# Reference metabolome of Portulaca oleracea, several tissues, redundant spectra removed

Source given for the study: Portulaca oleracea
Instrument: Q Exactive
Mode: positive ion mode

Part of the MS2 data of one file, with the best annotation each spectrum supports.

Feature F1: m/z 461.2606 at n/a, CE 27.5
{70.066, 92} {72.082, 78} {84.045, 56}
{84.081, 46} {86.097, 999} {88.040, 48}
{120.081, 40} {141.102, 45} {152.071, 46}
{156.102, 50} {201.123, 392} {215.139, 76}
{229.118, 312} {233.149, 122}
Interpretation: Ion formula C20H37N4O8+; adduct and structure open. (p = 1.00).
Fragment ions: 70.066 = C4H8N+; 72.082 = C4H10N+; 84.045 = C4H6NO+; 84.081 = C5H10N+; 86.097 = C5H12N+; 88.040 = C3H6NO2+; 120.081 = C8H10N+; 141.102 = C7H13N2O+; 152.071 = C8H10NO2+; 156.102 = C8H14NO2+; 201.123 = C9H17N2O3+; 215.139 = C10H19N2O3+; 229.118 = C10H17N2O4+; 233.149 = C10H21N2O4+

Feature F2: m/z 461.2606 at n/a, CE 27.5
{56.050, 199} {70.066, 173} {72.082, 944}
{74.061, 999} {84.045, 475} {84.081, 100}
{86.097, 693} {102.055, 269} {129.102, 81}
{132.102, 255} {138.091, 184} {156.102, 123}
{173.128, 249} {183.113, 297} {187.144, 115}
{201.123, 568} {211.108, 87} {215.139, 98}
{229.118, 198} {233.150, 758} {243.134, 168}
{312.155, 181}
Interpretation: Likely formula C20H36N4O8 ([M+H]+, ion C20H37N4O8+). (p = 0.98).
Fragment ions: 56.050 = C3H6N+; 70.066 = C4H8N+; 72.082 = C4H10N+; 74.061 = C3H8NO+; 84.045 = C4H6NO+; 84.081 = C5H10N+; 86.097 = C5H12N+; 102.055 = C4H8NO2+; 129.102 = C6H13N2O+; 132.102 = C6H14NO2+; 138.091 = C8H12NO+; 156.102 = C8H14NO2+; 173.128 = C8H17N2O2+; 183.113 = C9H15N2O2+; 187.144 = C9H19N2O2+; 201.123 = C9H17N2O3+; 211.108 = C10H15N2O3+; 215.139 = C10H19N2O3+; 229.118 = C10H17N2O4+; 233.150 = C10H21N2O4+; 243.134 = C11H19N2O4+; 312.155 = C14H22N3O5+
Chance of each structure for C20H36N4O8 [M+H]+: 0.08 CC(C)CC(NC(=O)C(NC(=O)C(NC(=O)C(N)CCC(=O)O)C(C)C)C(C)O)C(=O)O (in silico); 0.03 CCC(C)C(NC(=O)C(NC(=O)C(NC(=O)C(N)CCC(=O)O)C(C)C)C(C)O)C(=O)O (in silico); 0.89 other

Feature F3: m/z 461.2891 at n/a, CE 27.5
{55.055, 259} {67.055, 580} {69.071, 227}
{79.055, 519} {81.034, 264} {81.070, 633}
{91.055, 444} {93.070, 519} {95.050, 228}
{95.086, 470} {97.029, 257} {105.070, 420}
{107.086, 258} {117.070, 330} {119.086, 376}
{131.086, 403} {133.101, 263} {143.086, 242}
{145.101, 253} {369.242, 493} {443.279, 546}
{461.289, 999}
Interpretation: Ion formula C27H41O6+; adduct and structure open. (p = 0.99).
Fragment ions: 55.055 = C4H7+; 67.055 = C5H7+; 69.071 = C5H9+; 79.055 = C6H7+; 81.034 = C5H5O+; 81.070 = C6H9+; 91.055 = C7H7+; 93.070 = C7H9+; 95.050 = C6H7O+; 95.086 = C7H11+; 97.029 = C5H5O2+; 105.070 = C8H9+; 107.086 = C8H11+; 117.070 = C9H9+; 119.086 = C9H11+; 131.086 = C10H11+; 133.101 = C10H13+; 143.086 = C11H11+; 145.101 = C11H13+; 369.242 = C24H33O3+; 443.279 = C27H39O5+; 461.289 = C27H41O6+ (precursor)

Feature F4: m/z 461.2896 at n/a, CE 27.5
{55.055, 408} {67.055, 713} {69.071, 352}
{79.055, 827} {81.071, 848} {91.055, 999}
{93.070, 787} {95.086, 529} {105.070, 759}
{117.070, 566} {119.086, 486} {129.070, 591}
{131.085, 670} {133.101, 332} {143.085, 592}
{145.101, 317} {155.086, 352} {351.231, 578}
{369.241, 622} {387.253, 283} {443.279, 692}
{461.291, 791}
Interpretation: Ion formula C27H41O6+; adduct and structure open. (p = 0.97).
Fragment ions: 55.055 = C4H7+; 67.055 = C5H7+; 69.071 = C5H9+; 79.055 = C6H7+; 81.071 = C6H9+; 91.055 = C7H7+; 93.070 = C7H9+; 95.086 = C7H11+; 105.070 = C8H9+; 117.070 = C9H9+; 119.086 = C9H11+; 129.070 = C10H9+; 131.085 = C10H11+; 133.101 = C10H13+; 143.085 = C11H11+; 145.101 = C11H13+; 155.086 = C12H11+; 351.231 = C24H31O2+; 387.253 = C24H35O4+; 443.279 = C27H39O5+; 461.291 = C27H41O6+ (precursor)

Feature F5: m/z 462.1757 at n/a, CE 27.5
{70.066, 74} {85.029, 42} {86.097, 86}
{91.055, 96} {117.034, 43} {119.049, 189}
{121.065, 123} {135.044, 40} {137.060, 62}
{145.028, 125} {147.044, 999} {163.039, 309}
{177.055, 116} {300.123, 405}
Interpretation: Likely formula C23H27NO9 ([M+H]+, ion C23H28NO9+). (p = 0.96).
Fragment ions: 70.066 = C4H8N+; 85.029 = C4H5O2+; 86.097 = C5H12N+; 91.055 = C7H7+; 117.034 = C8H5O+; 119.049 = C8H7O+; 121.065 = C8H9O+; 135.044 = C8H7O2+; 137.060 = C8H9O2+; 145.028 = C9H5O2+; 147.044 = C9H7O2+; 163.039 = C9H7O3+; 177.055 = C10H9O3+; 300.123 = C17H18NO4+
Chance of each structure for C23H27NO9 [M+H]+: 0.07 O=C(C=Cc1ccc(O)cc1)NCCc1ccc(OC2OC(CO)C(O)C(O)C2O)c(O)c1 (in silico); 0.04 O=C(C=Cc1ccc(O)cc1)NCCc1ccc(O)c(OC2OC(CO)C(O)C(O)C2O)c1 (in silico); 0.03 O=C(C=Cc1ccc(OC2OC(CO)C(O)C(O)C2O)cc1)NCCc1ccc(O)c(O)c1 (in silico); 0.86 other

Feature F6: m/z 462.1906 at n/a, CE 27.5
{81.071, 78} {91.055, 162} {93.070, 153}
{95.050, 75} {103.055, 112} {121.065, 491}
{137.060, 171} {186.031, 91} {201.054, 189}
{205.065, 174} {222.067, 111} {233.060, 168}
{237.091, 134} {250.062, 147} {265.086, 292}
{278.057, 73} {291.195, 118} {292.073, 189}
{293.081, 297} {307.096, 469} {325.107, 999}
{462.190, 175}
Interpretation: Ion formula C27H28NO6+; adduct and structure open. (p = 0.99).
Fragment ions: 81.071 = C6H9+; 91.055 = C7H7+; 93.070 = C7H9+; 95.050 = C6H7O+; 103.055 = C8H7+; 121.065 = C8H9O+; 137.060 = C8H9O2+; 201.054 = C12H9O3+; 205.065 = C15H9O+; 222.067 = C15H10O2+•; 233.060 = C16H9O2+; 237.091 = C16H13O2+; 250.062 = C16H10O3+•; 265.086 = C17H13O3+; 292.073 = C18H12O4+•; 293.081 = C18H13O4+; 307.096 = C19H15O4+; 325.107 = C19H17O5+; 462.190 = C27H28NO6+ (precursor)

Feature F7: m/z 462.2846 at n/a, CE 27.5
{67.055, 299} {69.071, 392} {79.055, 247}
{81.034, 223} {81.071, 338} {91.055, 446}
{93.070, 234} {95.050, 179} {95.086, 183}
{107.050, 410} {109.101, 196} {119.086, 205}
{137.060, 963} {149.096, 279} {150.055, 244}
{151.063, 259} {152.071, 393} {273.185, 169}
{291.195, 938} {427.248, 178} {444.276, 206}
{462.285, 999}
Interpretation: Ion formula C26H40NO6+; adduct and structure open. (p = 0.94).
Fragment ions: 67.055 = C5H7+; 69.071 = C5H9+; 79.055 = C6H7+; 81.034 = C5H5O+; 81.071 = C6H9+; 91.055 = C7H7+; 93.070 = C7H9+; 95.050 = C6H7O+; 95.086 = C7H11+; 107.050 = C7H7O+; 109.101 = C8H13+; 119.086 = C9H11+; 137.060 = C8H9O2+; 149.096 = C10H13O+; 150.055 = C8H8NO2+; 151.063 = C8H9NO2+•; 152.071 = C8H10NO2+; 273.185 = C18H25O2+; 291.195 = C18H27O3+; 427.248 = C26H35O5+; 444.276 = C26H38NO5+; 462.285 = C26H40NO6+ (precursor)

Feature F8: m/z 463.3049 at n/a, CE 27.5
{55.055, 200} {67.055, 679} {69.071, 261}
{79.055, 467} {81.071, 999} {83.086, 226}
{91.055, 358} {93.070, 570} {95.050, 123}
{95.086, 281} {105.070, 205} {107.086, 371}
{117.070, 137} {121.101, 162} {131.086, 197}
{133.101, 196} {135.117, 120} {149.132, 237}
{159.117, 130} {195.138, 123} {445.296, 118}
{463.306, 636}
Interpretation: Ion formula C27H43O6+; adduct and structure open. (p = 0.95).
Fragment ions: 55.055 = C4H7+; 67.055 = C5H7+; 69.071 = C5H9+; 79.055 = C6H7+; 81.071 = C6H9+; 83.086 = C6H11+; 91.055 = C7H7+; 93.070 = C7H9+; 95.050 = C6H7O+; 95.086 = C7H11+; 105.070 = C8H9+; 107.086 = C8H11+; 117.070 = C9H9+; 121.101 = C9H13+; 131.086 = C10H11+; 133.101 = C10H13+; 135.117 = C10H15+; 149.132 = C11H17+; 159.117 = C12H15+; 195.138 = C12H19O2+; 445.296 = C27H41O5+; 463.306 = C27H43O6+ (precursor)

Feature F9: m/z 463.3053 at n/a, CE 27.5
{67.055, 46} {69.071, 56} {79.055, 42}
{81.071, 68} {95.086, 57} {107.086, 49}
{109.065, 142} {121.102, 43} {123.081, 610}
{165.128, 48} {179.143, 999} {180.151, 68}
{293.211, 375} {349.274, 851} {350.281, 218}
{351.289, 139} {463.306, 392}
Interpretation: Ion formula C27H43O6+; adduct and structure open. Class: Fatty Acyls. (p = 0.96).
Fragment ions: 67.055 = C5H7+; 69.071 = C5H9+; 79.055 = C6H7+; 81.071 = C6H9+; 95.086 = C7H11+; 107.086 = C8H11+; 109.065 = C7H9O+; 121.102 = C9H13+; 123.081 = C8H11O+; 165.128 = C11H17O+; 179.143 = C12H19O+; 293.211 = C18H29O3+; 349.274 = C22H37O3+; 350.281 = C22H38O3+•; 351.289 = C22H39O3+; 463.306 = C27H43O6+ (precursor)

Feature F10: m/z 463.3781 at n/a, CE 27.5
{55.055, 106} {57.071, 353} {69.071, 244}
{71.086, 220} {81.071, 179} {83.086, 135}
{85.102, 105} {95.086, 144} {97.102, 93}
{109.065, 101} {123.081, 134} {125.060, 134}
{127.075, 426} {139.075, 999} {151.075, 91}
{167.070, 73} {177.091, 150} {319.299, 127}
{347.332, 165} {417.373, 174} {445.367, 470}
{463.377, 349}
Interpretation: Ion formula C29H51O4+; adduct and structure open. (p = 0.98).
Fragment ions: 55.055 = C4H7+; 57.071 = C4H9+; 69.071 = C5H9+; 71.086 = C5H11+; 81.071 = C6H9+; 83.086 = C6H11+; 85.102 = C6H13+; 95.086 = C7H11+; 97.102 = C7H13+; 109.065 = C7H9O+; 123.081 = C8H11O+; 125.060 = C7H9O2+; 127.075 = C7H11O2+; 139.075 = C8H11O2+; 151.075 = C9H11O2+; 167.070 = C9H11O3+; 177.091 = C11H13O2+; 319.299 = C22H39O+; 347.332 = C24H43O+; 417.373 = C28H49O2+; 445.367 = C29H49O3+; 463.377 = C29H51O4+ (precursor)

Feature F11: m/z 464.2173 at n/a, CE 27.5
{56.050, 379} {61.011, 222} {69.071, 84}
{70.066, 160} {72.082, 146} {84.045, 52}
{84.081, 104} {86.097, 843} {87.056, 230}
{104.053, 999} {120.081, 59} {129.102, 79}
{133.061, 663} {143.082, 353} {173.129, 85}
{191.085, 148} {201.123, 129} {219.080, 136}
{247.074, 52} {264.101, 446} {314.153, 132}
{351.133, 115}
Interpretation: Likely formula C18H33N5O7S ([M+H]+, ion C18H34N5O7S+). Class: Polypeptides. (p = 0.97).
Fragment ions: 56.050 = C3H6N+; 61.011 = C2H5S+; 69.071 = C5H9+; 70.066 = C4H8N+; 72.082 = C4H10N+; 84.045 = C4H6NO+; 84.081 = C5H10N+; 86.097 = C5H12N+; 87.056 = C3H7N2O+; 104.053 = C4H10NS+; 120.081 = C8H10N+; 129.102 = C6H13N2O+; 133.061 = C4H9N2O3+; 143.082 = C6H11N2O2+; 173.129 = C8H17N2O2+; 201.123 = C9H17N2O3+; 264.101 = C9H18N3O4S+; 314.153 = C14H24N3O3S+; 351.133 = C12H23N4O6S+
Chance of each structure for C18H33N5O7S [M+H]+: 0.13 CCC(C)C(N)C(=O)NC(CO)C(=O)NC(CCSC)C(=O)NC(CC(N)=O)C(=O)O (in silico); 0.87 other

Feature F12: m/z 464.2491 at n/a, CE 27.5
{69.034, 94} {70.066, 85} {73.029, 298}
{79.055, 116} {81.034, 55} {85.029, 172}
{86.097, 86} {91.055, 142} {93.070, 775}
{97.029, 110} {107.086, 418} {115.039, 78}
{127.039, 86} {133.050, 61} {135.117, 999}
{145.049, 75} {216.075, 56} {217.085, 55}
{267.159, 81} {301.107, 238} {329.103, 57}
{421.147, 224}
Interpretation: Ion formula C21H38NO10+; adduct and structure open. Class: Prenol lipids. (p = 1.00).
Fragment ions: 69.034 = C4H5O+; 73.029 = C3H5O2+; 79.055 = C6H7+; 81.034 = C5H5O+; 85.029 = C4H5O2+; 91.055 = C7H7+; 93.070 = C7H9+; 97.029 = C5H5O2+; 107.086 = C8H11+; 115.039 = C5H7O3+; 127.039 = C6H7O3+; 133.050 = C5H9O4+; 135.117 = C10H15+; 145.049 = C6H9O4+; 267.159 = C15H23O4+

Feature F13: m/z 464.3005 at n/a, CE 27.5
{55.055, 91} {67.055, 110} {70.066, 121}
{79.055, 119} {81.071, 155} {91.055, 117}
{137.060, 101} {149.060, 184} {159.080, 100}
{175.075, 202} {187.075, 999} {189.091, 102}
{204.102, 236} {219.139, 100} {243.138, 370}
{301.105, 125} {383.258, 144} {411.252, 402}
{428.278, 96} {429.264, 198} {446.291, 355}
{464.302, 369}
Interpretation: Ion formula C26H42NO6+; adduct and structure open. (p = 1.00).
Fragment ions: 55.055 = C4H7+; 67.055 = C5H7+; 70.066 = C4H8N+; 79.055 = C6H7+; 81.071 = C6H9+; 91.055 = C7H7+; 137.060 = C8H9O2+; 149.060 = C9H9O2+; 159.080 = C11H11O+; 175.075 = C11H11O2+; 187.075 = C12H11O2+; 189.091 = C12H13O2+; 204.102 = C12H14NO2+; 219.139 = C14H19O2+; 243.138 = C16H19O2+; 383.258 = C25H35O3+; 429.264 = C26H37O5+; 446.291 = C26H40NO5+; 464.302 = C26H42NO6+ (precursor)

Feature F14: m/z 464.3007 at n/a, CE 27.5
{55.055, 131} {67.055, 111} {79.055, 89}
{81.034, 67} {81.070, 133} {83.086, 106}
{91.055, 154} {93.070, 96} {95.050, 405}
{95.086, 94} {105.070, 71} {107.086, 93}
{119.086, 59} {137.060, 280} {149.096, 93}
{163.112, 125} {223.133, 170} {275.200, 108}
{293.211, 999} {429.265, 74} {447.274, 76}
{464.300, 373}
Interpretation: Likely formula C26H38O6 ([M+NH4]+, ion C26H42NO6+). (p = 0.92).
Fragment ions: 55.055 = C4H7+; 67.055 = C5H7+; 79.055 = C6H7+; 81.034 = C5H5O+; 81.070 = C6H9+; 83.086 = C6H11+; 91.055 = C7H7+; 93.070 = C7H9+; 95.050 = C6H7O+; 95.086 = C7H11+; 105.070 = C8H9+; 107.086 = C8H11+; 119.086 = C9H11+; 137.060 = C8H9O2+; 149.096 = C10H13O+; 163.112 = C11H15O+; 223.133 = C13H19O3+; 293.211 = C18H29O3+; 429.265 = C26H37O5+; 447.274 = C26H39O6+; 464.300 = C26H42NO6+ (precursor)

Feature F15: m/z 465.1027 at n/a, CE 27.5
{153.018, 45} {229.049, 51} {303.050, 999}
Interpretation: C21H20O12, seen as [M+H]+. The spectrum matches Hyperoside, O=c1c(OC2OC(CO)C(O)C(O)C2O)c(-c2ccc(O)c(O)c2)oc2cc(O)cc(O)c12 (MSI level 2). The spectrum does not separate it from Quercimeritrin (O=c1c(O)c(-c2ccc(O)c(O)c2)oc2cc(OC3OC(CO)C(O)C(O)C3O)cc(O)c12). Class: Phenylpropanoids and polyketides / Flavonoids.
Fragment ions: 153.018 = C7H5O4+; 229.049 = C13H9O4+; 303.050 = C15H11O7+

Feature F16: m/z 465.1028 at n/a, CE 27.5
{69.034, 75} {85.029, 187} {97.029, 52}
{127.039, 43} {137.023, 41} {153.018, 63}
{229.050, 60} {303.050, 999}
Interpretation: Hyperoside, C21H20O12, [M+H]+, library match (level 2). SMILES O=c1c(OC2OC(CO)C(O)C(O)C2O)c(-c2ccc(O)c(O)c2)oc2cc(O)cc(O)c12 Ambiguous: Isoquercitroside (O=c1c(OC2OC(C(O)CO)C(O)C2O)c(-c2ccc(O)c(O)c2)oc2cc(O)cc(O)c12) fits too. Compound class: Phenylpropanoids and polyketides > Flavonoids.
Fragment ions: 69.034 = C4H5O+; 85.029 = C4H5O2+; 97.029 = C5H5O2+; 127.039 = C6H7O3+; 137.023 = C7H5O3+; 153.018 = C7H5O4+; 229.050 = C13H9O4+; 303.050 = C15H11O7+

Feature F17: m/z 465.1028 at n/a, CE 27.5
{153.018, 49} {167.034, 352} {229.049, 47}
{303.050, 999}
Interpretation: Ion formula C21H21O12+; adduct and structure open. Class: Flavonoids. (p = 1.00).
Fragment ions: 153.018 = C7H5O4+; 167.034 = C8H7O4+; 229.049 = C13H9O4+; 303.050 = C15H11O7+

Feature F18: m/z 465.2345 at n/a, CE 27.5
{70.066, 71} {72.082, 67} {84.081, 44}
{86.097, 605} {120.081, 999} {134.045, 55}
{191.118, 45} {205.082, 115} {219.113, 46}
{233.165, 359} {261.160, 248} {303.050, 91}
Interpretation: Likely formula C22H32N4O7 ([M+H]+, ion C22H33N4O7+). Class: Polypeptides. (p = 0.95).
Fragment ions: 70.066 = C4H8N+; 72.082 = C4H10N+; 84.081 = C5H10N+; 86.097 = C5H12N+; 120.081 = C8H10N+; 134.045 = C4H8NO4+; 191.118 = C11H15N2O+; 205.082 = C7H13N2O5+; 219.113 = C12H15N2O2+; 233.165 = C14H21N2O+; 261.160 = C15H21N2O2+

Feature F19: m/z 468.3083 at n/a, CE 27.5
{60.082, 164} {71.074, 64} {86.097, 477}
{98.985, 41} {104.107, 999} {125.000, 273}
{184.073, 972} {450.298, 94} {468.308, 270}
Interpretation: Lipid: LPC 14:0 (C22H46NO7P, [M+H]+).
Fragment ions: 60.082 = C3H10N+; 86.097 = C5H12N+; 98.985 = H4O4P+; 104.107 = C5H14NO+; 125.000 = C2H6O4P+; 184.073 = C5H15NO4P+; 450.298 = C22H45NO6P+; 468.308 = C22H47NO7P+ (precursor)

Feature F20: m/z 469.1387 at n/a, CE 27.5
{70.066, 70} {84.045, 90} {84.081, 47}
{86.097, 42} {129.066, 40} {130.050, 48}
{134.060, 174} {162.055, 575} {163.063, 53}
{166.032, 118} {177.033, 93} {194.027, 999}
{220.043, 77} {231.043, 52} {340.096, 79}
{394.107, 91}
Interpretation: Likely formula C19H24N4O8S ([M+H]+, ion C19H25N4O8S+). Class: Carboxylic acids and derivatives. (p = 0.98).
Fragment ions: 70.066 = C4H8N+; 84.045 = C4H6NO+; 84.081 = C5H10N+; 86.097 = C5H12N+; 129.066 = C5H9N2O2+; 130.050 = C5H8NO3+; 134.060 = C8H8NO+; 162.055 = C9H8NO2+; 166.032 = C8H8NOS+; 194.027 = C9H8NO2S+; 220.043 = C11H10NO2S+; 231.043 = C8H11N2O4S+; 340.096 = C14H18N3O5S+; 394.107 = C17H20N3O6S+

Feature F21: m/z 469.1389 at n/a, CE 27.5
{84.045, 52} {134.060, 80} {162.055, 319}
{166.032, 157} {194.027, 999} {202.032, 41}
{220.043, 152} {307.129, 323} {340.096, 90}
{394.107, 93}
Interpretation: Likely formula C19H24N4O8S ([M+H]+, ion C19H25N4O8S+). Class: Carboxylic acids and derivatives. (p = 0.98).
Fragment ions: 84.045 = C4H6NO+; 134.060 = C8H8NO+; 162.055 = C9H8NO2+; 166.032 = C8H8NOS+; 194.027 = C9H8NO2S+; 202.032 = C11H8NOS+; 220.043 = C11H10NO2S+; 307.129 = C15H19N2O5+; 340.096 = C14H18N3O5S+; 394.107 = C17H20N3O6S+

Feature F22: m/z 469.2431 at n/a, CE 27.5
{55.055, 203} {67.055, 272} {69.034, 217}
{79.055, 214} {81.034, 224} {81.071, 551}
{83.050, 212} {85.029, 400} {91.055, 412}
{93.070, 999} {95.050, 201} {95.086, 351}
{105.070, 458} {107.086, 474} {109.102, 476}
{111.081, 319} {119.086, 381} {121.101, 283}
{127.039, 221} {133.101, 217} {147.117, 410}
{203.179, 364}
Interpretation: Ion formula C24H37O9+; adduct and structure open. (p = 0.98).
Fragment ions: 55.055 = C4H7+; 67.055 = C5H7+; 69.034 = C4H5O+; 79.055 = C6H7+; 81.034 = C5H5O+; 81.071 = C6H9+; 83.050 = C5H7O+; 85.029 = C4H5O2+; 91.055 = C7H7+; 93.070 = C7H9+; 95.050 = C6H7O+; 95.086 = C7H11+; 105.070 = C8H9+; 107.086 = C8H11+; 109.102 = C8H13+; 111.081 = C7H11O+; 119.086 = C9H11+; 121.101 = C9H13+; 127.039 = C6H7O3+; 133.101 = C10H13+; 147.117 = C11H15+; 203.179 = C15H23+

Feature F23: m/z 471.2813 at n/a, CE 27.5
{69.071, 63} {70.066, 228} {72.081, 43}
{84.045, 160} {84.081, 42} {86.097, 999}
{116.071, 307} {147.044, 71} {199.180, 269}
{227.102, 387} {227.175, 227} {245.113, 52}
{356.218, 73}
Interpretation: Likely formula C22H38N4O7 ([M+H]+, ion C22H39N4O7+). (p = 0.96).
Fragment ions: 69.071 = C5H9+; 70.066 = C4H8N+; 72.081 = C4H10N+; 84.045 = C4H6NO+; 84.081 = C5H10N+; 86.097 = C5H12N+; 116.071 = C5H10NO2+; 147.044 = C9H7O2+; 199.180 = C11H23N2O+; 227.102 = C10H15N2O4+; 227.175 = C12H23N2O2+; 245.113 = C10H17N2O5+; 356.218 = C17H30N3O5+

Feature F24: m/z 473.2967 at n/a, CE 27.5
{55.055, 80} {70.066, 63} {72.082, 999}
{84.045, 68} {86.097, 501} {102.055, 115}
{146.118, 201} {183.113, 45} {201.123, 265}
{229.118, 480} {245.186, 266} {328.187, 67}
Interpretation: Likely formula C22H40N4O7 ([M+H]+, ion C22H41N4O7+). Class: Polypeptides. (p = 0.98).
Fragment ions: 55.055 = C4H7+; 70.066 = C4H8N+; 72.082 = C4H10N+; 84.045 = C4H6NO+; 86.097 = C5H12N+; 102.055 = C4H8NO2+; 146.118 = C7H16NO2+; 183.113 = C9H15N2O2+; 201.123 = C9H17N2O3+; 229.118 = C10H17N2O4+; 245.186 = C12H25N2O3+; 328.187 = C15H26N3O5+

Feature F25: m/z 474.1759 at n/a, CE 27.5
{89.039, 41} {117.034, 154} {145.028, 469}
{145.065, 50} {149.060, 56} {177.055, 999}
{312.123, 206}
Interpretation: Best ion formula, uncertain: C24H28NO9+. (p = 0.88).
Fragment ions: 89.039 = C7H5+; 117.034 = C8H5O+; 145.028 = C9H5O2+; 145.065 = C10H9O+; 149.060 = C9H9O2+; 177.055 = C10H9O3+; 312.123 = C18H18NO4+
